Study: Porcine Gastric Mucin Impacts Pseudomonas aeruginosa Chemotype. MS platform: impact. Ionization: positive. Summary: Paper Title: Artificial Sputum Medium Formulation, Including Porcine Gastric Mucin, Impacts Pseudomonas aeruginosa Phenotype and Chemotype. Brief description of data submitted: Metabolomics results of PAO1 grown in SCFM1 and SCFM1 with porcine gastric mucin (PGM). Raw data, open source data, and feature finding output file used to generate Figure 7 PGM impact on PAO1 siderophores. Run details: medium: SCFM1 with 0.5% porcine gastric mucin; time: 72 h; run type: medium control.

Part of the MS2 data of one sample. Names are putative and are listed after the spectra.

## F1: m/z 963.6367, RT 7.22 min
341.3049 / 100
482.3217 / 79
464.3122 / 27
342.3061 / 24
421.2662 / 12
310.3126 / 9
465.3130 / 9
526.2887 / 7
216.0604 / 7 "C5H15NO6P+"
## F2: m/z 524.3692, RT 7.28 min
184.0727 / 100 "C5H15NO4P+"
524.3703 / 32 "precursor"
104.1064 / 25 "C5H14NO+"
341.3044 / 6 "C21H41O3+"
506.3603 / 5 "C26H53NO6P+ loss of H2O"
185.0760 / 5
## F3: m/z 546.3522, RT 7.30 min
487.2794 / 100 "C23H45NaO7P+ loss of C3H9N"
104.1054 / 37 "C5H14NO+"
488.2825 / 29
546.3535 / 28 "precursor"
341.3047 / 17 "C21H41O3+"
146.9808 / 13 "C2H5NaO4P+"
86.0961 / 6 "C5H12N+"
184.0737 / 4
## F4: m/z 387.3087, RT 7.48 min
153.1258 / 100 "C10H17O+"
135.1162 / 65 "C10H15+"
163.1479 / 57 "C12H19+"
107.0843 / 41 "C8H11+"
181.1569 / 32 "C12H21O+"
97.0634 / 22 "C6H9O+"
83.0836 / 19
69.0687 / 18 "C5H9+"
79.0523 / 16
123.1152 / 15 "C9H15+"
## F5: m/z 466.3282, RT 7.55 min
294.3148 / 100 "C20H40N+"
312.3265 / 36 "C20H42NO+"
295.3197 / 27
466.3284 / 21 "precursor"
392.2912 / 10 "C20H43NO4P+ loss of C3H6O2"
155.0103 / 9 "C3H8O5P+"
184.0735 / 6
448.3121 / 6
323.2247 / 6
142.0268 / 6
## F6: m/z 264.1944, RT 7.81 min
137.0462 / 100 "C7H7NO2+•"
152.0697 / 36 "C8H10NO2+"
120.0434 / 17 "C7H6NO+"
138.0489 / 8
260.1664 / 6
175.0631 / 5
264.1939 / 5 "precursor"
## F7: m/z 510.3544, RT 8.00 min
369.3365 / 100 "C23H45O3+"
370.3372 / 23
338.3396 / 17 "C22H44NO+"
155.0106 / 9 "C3H8O5P+"
216.0638 / 4
## F8: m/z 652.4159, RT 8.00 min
511.3990 / 100 "C30H55O6+"
171.1011 / 34 "C9H15O3+"
184.0724 / 25 "C5H15NO4P+"
227.1277 / 22 "C12H19O4+"
125.0939 / 15
267.2663 / 10 "C18H35O+"
97.0992 / 6
513.3981 / 6
341.3036 / 5 "C21H41O3+"
245.1383 / 5 "C12H21O5+"
## F9: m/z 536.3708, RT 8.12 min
395.3499 / 100 "C25H47O3+"
364.3575 / 12 "C24H46NO+"
109.1011 / 11 "C8H13+"
97.0977 / 11
69.0686 / 9 "C5H9+"
184.0741 / 9 "C12H10NO+"
155.0081 / 7
135.1146 / 7
216.0614 / 6 "C5H15NO6P+"
137.1289 / 5
## F10: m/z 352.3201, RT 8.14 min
95.0842 / 100 "C7H11+"
142.1584 / 84 "C9H20N+"
81.0690 / 46 "C6H9+"
121.1009 / 37 "C9H13+"
107.0843 / 34 "C8H11+"
133.1004 / 33 "C10H13+"
156.1737 / 29 "C10H22N+"
210.1830 / 29 "C13H24NO+"
93.0678 / 26
196.1694 / 25 "C12H22NO+"
## F11: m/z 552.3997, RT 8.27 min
184.0718 / 100 "C5H15NO4P+"
550.6267 / 68
104.1053 / 51 "C5H14NO+"
552.4023 / 29 "precursor"
369.3334 / 14 "C23H45O3+"
535.4074 / 7
515.3066 / 7
140.0724 / 7
80.9469 / 7
155.0954 / 6
## F12: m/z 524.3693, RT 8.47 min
383.3506 / 100 "C24H47O3+"
522.5972 / 39
184.0719 / 19 "C5H15NO4P+"
295.1931 / 11
524.3753 / 10
173.0206 / 9 "C3H10O6P+"
521.3028 / 7
352.3589 / 7
385.3542 / 7
309.3110 / 7

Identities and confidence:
F1 (963.6367): The ion is C46H97N2O14P2+. Likely class: Glycerophospholipids.
F2 (524.3692): [M+H]+ of LPC 18:0, C26H54NO7P (rule-based lipid annotation).
F3 (546.3522): [M+Na]+ of LPC 18:0, C26H54NO7P; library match, given at the level the spectrum supports. The spectrum gives chain length, not branching or attachment site.
F4 (387.3087): C22H43O5+; most likely C22H42O5 as [M+H]+. No structure assigned.
Candidates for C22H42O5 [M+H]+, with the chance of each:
  3-(10-hydroxydecanoyloxy)dodecanoic acid, CCCCCCCCCC(CC(=O)O)OC(=O)CCCCCCCCCO 18%
  3-hydroxydecanoyl 3-hydroxydodecanoate, CCCCCCCCCC(O)CC(=O)OC(=O)CC(O)CCCCCCC 16%
  not listed 66%
F5 (466.3282): C23H49NO6P+; most likely C23H48NO6P as [M+H]+. No structure assigned.
Candidates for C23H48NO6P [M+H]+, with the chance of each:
  CCCCCCCCC=CCCCCCCCCNCCOP(=O)(O)OCC(O)CO (in silico) 9%
  not listed 91%
F6 (264.1944): C16H26NO2+; most likely C16H25NO2 as [M+H]+. No structure assigned.
Candidates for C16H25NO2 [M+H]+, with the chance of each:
  2-ethylhexyl 4-(methylamino)benzoate, CCCCC(CC)COC(=O)c1ccc(NC)cc1 30%
  octan-2-yl 4-(methylamino)benzoate, CCCCCCC(C)OC(=O)c1ccc(NC)cc1 8%
  not listed 62%
F7 (510.3544): Lipid: LPE 20:0 (C25H52NO7P, [M+H]+). The spectrum gives chain length, not branching or attachment site.
F8 (652.4159): The ion is C32H63NO10P+.
F9 (536.3708): The ion is C27H55NO7P+.
F10 (352.3201): The ion is C22H42NO2+.
F11 (552.3997): LPC 20:0, C28H58NO7P, [M+H]+; lysophosphatidylcholine by its class-specific fragments. The spectrum gives chain length, not branching or attachment site.
F12 (524.3693): The ion is C26H55NO7P+.
